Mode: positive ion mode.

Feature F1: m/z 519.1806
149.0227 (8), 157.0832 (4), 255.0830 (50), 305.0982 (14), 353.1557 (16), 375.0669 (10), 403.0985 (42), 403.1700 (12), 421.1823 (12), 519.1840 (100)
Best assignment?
Ion C24H32NaO11+, likely [M+Na]+ of C24H32O11; structure open. Likely class: Carboxylic acids and derivatives. RT = 13.0 min.
Peaks:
- 149.0227 C8H5O3+
- 157.0832 C6H14NaO3+
- 255.0830 C10H16NaO6+
- 305.0982 C14H18NaO6+
- 353.1557 C16H26NaO7+
- 375.0669 C16H16NaO9+
- 403.0985 C18H20NaO9+
- 403.1700 C20H28NaO7+
- 421.1823 C20H30NaO8+
- 519.1840 C24H32NaO11+ (precursor)

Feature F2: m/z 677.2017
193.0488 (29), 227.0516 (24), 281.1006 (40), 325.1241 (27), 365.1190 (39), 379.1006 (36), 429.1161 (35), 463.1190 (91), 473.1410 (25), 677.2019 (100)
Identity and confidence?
Ion C30H38NaO16+, likely [M+Na]+ of C30H38O16; structure open. RT = 13.2 min.
Peaks:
- 193.0488 C10H9O4+
- 227.0516 C8H12NaO6+
- 281.1006 C14H17O6+
- 325.1241 C14H22NaO7+
- 365.1190 C16H22NaO8+
- 379.1006 C18H19O9+
- 429.1161 C22H21O9+
- 463.1190 C20H24NaO11+
- 677.2019 C30H38NaO16+ (precursor)

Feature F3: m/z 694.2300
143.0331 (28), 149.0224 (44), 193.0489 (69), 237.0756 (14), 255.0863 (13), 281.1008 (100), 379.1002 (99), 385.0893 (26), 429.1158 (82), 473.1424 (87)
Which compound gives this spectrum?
Ion C32H40NO16+, likely [M+NH4]+ of C32H36O16; structure open. Likely class: Carboxylic acids and derivatives. RT = 13.2 min.
Peaks:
- 143.0331 C6H7O4+
- 149.0224 C8H5O3+
- 193.0489 C10H9O4+
- 237.0756 C12H13O5+
- 255.0863 C12H15O6+
- 281.1008 C14H17O6+
- 379.1002 C18H19O9+
- 385.0893 C20H17O8+
- 429.1158 C22H21O9+
- 473.1424 C24H25O10+

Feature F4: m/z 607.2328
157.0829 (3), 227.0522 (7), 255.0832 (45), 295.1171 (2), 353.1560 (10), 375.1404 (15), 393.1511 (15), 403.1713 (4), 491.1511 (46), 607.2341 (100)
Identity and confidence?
Ion C28H40NaO13+, likely [M+Na]+ of C28H40O13; structure open. RT = 13.2 min.
Peaks:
- 157.0829 C6H14NaO3+
- 227.0522 C8H12NaO6+
- 255.0832 C10H16NaO6+
- 295.1171 C15H19O6+
- 353.1560 C16H26NaO7+
- 375.1404 C18H24NaO7+
- 393.1511 C18H26NaO8+
- 403.1713 C20H28NaO7+
- 491.1511 C22H28NaO11+
- 607.2341 C28H40NaO13+ (precursor)

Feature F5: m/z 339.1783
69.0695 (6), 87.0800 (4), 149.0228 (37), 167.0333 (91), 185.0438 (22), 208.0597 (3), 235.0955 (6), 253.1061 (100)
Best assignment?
Composition C18H27O6+; not identified further. Likely class: Benzene and substituted derivatives. RT = 13.3 min.
Peaks:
- 69.0695 C5H9+
- 149.0228 C8H5O3+
- 167.0333 C8H7O4+
- 185.0438 C8H9O5+
- 235.0955 C13H15O4+
- 253.1061 C13H17O5+

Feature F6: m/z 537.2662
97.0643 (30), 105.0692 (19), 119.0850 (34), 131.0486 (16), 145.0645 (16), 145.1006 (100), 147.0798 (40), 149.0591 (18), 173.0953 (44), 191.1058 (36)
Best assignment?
Composition C28H41O10+; not identified further. RT = 13.3 min.
Peaks:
- 97.0643 C6H9O+
- 105.0692 C8H9+
- 119.0850 C9H11+
- 131.0486 C9H7O+
- 145.0645 C10H9O+
- 145.1006 C11H13+
- 147.0798 C10H11O+
- 149.0591 C9H9O2+
- 173.0953 C12H13O+
- 191.1058 C12H15O2+

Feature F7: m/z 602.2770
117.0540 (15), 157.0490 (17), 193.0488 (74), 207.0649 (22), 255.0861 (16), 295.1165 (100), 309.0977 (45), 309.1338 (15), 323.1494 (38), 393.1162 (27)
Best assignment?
Composition C28H44NO13+; not identified further. RT = 13.4 min.
Peaks:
- 117.0540 C5H9O3+
- 157.0490 C7H9O4+
- 193.0488 C10H9O4+
- 207.0649 C11H11O4+
- 255.0861 C12H15O6+
- 295.1165 C15H19O6+
- 309.0977 C18H15NO4+•
- 309.1338 C19H19NO3+•
- 323.1494 C20H21NO3+•

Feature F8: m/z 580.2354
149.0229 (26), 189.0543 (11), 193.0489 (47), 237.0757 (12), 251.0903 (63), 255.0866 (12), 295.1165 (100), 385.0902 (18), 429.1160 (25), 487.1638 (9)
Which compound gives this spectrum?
Ion C28H38NO12+, likely [M+NH4]+ of C28H34O12; structure open. RT = 13.4 min.
Peaks:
- 149.0229 C8H5O3+
- 189.0543 C11H9O3+
- 193.0489 C10H9O4+
- 237.0757 C12H13O5+
- 251.0903 C13H15O5+
- 295.1165 C15H19O6+

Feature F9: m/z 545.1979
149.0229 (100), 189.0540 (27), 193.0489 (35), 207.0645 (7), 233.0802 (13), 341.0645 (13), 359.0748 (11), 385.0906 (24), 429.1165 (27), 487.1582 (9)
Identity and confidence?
Composition C28H33O11+; not identified further. RT = 13.4 min.
Peaks:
- 149.0229 C8H5O3+
- 189.0540 C11H9O3+
- 193.0489 C10H9O4+
- 207.0645 C11H11O4+
- 233.0802 C13H13O4+
- 341.0645 C18H13O7+
- 359.0748 C18H15O8+
- 385.0906 C20H17O8+
- 429.1165 C22H21O9+
- 487.1582 C25H27O10+

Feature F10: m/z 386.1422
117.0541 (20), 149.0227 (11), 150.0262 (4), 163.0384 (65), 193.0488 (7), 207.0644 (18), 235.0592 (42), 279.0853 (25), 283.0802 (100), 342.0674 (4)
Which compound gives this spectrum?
Ion C17H24NO9+, likely [M+NH4]+ of C17H20O9; structure open. RT = 13.5 min.
Peaks:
- 117.0541 C5H9O3+
- 149.0227 C8H5O3+
- 163.0384 C9H7O3+
- 193.0488 C10H9O4+
- 207.0644 C11H11O4+
- 235.0592 C12H11O5+
- 279.0853 C14H15O6+
- 283.0802 C13H15O7+

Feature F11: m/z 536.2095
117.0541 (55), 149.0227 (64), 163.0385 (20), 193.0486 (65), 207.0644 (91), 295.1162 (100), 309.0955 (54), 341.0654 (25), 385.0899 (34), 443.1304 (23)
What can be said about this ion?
Ion C26H34NO11+, likely [M+NH4]+ of C26H30O11; structure open. RT = 13.5 min.
Peaks:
- 117.0541 C5H9O3+
- 149.0227 C8H5O3+
- 163.0385 C9H7O3+
- 193.0486 C10H9O4+
- 207.0644 C11H11O4+
- 295.1162 C15H19O6+
- 309.0955 C15H17O7+

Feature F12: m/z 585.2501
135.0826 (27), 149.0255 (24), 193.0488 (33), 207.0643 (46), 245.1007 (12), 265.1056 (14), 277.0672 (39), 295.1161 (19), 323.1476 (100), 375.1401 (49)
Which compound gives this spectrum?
No confident match or formula. RT = 13.5 min

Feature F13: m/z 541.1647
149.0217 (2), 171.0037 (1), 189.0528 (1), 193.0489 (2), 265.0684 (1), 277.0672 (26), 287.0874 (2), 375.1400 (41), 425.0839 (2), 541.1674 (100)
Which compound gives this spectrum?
Ion C26H30NaO11+, likely [M+Na]+ of C26H30O11; structure open. RT = 13.5 min.
Peaks:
- 193.0489 C10H9O4+
- 277.0672 C12H14NaO6+
- 375.1400 C18H24NaO7+
- 425.0839 C20H18NaO9+
- 541.1674 C26H30NaO11+ (precursor)

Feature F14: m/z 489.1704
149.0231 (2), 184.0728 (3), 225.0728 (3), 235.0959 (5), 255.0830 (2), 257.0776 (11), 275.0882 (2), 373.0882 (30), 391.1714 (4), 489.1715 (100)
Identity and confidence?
Ion C23H30NaO10+, likely [M+Na]+ of C23H30O10; structure open. RT = 13.6 min.
Peaks:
- 149.0231 C8H5O3+
- 225.0728 C9H14NaO5+
- 235.0959 C13H15O4+
- 255.0830 C10H16NaO6+
- 257.0776 C13H14NaO4+
- 275.0882 C13H16NaO5+
- 373.0882 C17H18NaO8+
- 391.1714 C19H28NaO7+
- 489.1715 C23H30NaO10+ (precursor)

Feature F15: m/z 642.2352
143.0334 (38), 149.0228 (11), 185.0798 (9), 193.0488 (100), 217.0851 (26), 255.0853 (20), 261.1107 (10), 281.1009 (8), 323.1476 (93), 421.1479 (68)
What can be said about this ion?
Ion C29H40NO15+, likely [M+NH4]+ of C29H36O15; structure open. Likely class: Carboxylic acids and derivatives. RT = 13.6 min.
Peaks:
- 143.0334 C6H7O4+
- 149.0228 C8H5O3+
- 185.0798 C9H13O4+
- 193.0488 C10H9O4+
- 217.0851 C13H13O3+
- 255.0853 C12H15O6+
- 261.1107 C15H17O4+
- 281.1009 C14H17O6+
- 323.1476 C17H23O6+
- 421.1479 C21H25O9+

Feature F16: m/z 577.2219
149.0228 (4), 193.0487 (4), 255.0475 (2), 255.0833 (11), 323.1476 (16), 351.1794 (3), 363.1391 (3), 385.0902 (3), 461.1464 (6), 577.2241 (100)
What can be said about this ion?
Ion C27H38NaO12+, likely [M+Na]+ of C27H38O12; structure open. RT = 13.6 min.
Peaks:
- 149.0228 C8H5O3+
- 193.0487 C10H9O4+
- 255.0475 C9H12NaO7+
- 255.0833 C10H16NaO6+
- 323.1476 C17H23O6+
- 351.1794 C19H27O6+
- 363.1391 C17H24NaO7+
- 577.2241 C27H38NaO12+ (precursor)

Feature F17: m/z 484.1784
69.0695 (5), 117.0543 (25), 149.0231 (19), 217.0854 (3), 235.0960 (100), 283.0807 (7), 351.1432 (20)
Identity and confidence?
Best ion formula, uncertain: C22H30NO11+. RT = 13.7 min.
Peaks:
- 69.0695 C5H9+
- 117.0543 C5H9O3+
- 149.0231 C8H5O3+
- 235.0960 C13H15O4+
- 283.0807 C13H15O7+
- 351.1432 C18H23O7+

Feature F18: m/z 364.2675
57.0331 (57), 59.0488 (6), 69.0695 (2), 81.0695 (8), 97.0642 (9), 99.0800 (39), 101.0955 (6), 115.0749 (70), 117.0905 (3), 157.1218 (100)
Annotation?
Ion C18H38NO6+, likely [M+NH4]+ of C18H34O6; structure open. RT = 13.7 min.
Peaks:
- 57.0331 C3H5O+
- 59.0488 C3H7O+
- 81.0695 C6H9+
- 97.0642 C6H9O+
- 99.0800 C6H11O+
- 101.0955 C6H13O+
- 115.0749 C6H11O2+
- 157.1218 C9H17O2+

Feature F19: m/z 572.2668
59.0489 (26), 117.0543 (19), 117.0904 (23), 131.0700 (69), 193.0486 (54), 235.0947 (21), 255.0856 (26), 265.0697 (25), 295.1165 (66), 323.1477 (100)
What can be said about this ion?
Ion C27H42NO12+, likely [M+NH4]+ of C27H38O12; structure open. RT = 13.8 min.
Peaks:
- 59.0489 C3H7O+
- 117.0543 C5H9O3+
- 117.0904 C6H13O2+
- 131.0700 C6H11O3+
- 193.0486 C10H9O4+
- 255.0856 C12H15O6+
- 265.0697 C13H13O6+
- 295.1165 C15H19O6+
- 323.1477 C17H23O6+

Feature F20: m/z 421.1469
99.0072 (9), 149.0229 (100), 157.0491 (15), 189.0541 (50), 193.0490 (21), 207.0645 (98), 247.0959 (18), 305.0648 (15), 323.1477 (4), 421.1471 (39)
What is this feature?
Composition C21H25O9+; not identified further. RT = 13.8 min.
Peaks:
- 99.0072 C4H3O3+
- 149.0229 C8H5O3+
- 157.0491 C7H9O4+
- 189.0541 C11H9O3+
- 193.0490 C10H9O4+
- 207.0645 C11H11O4+
- 247.0959 C14H15O4+
- 305.0648 C15H13O7+
- 323.1477 C17H23O6+
- 421.1471 C21H25O9+ (precursor)

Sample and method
Source given for the study: environmental samples
Acquired on: LTQ Orbitrap Elite
Run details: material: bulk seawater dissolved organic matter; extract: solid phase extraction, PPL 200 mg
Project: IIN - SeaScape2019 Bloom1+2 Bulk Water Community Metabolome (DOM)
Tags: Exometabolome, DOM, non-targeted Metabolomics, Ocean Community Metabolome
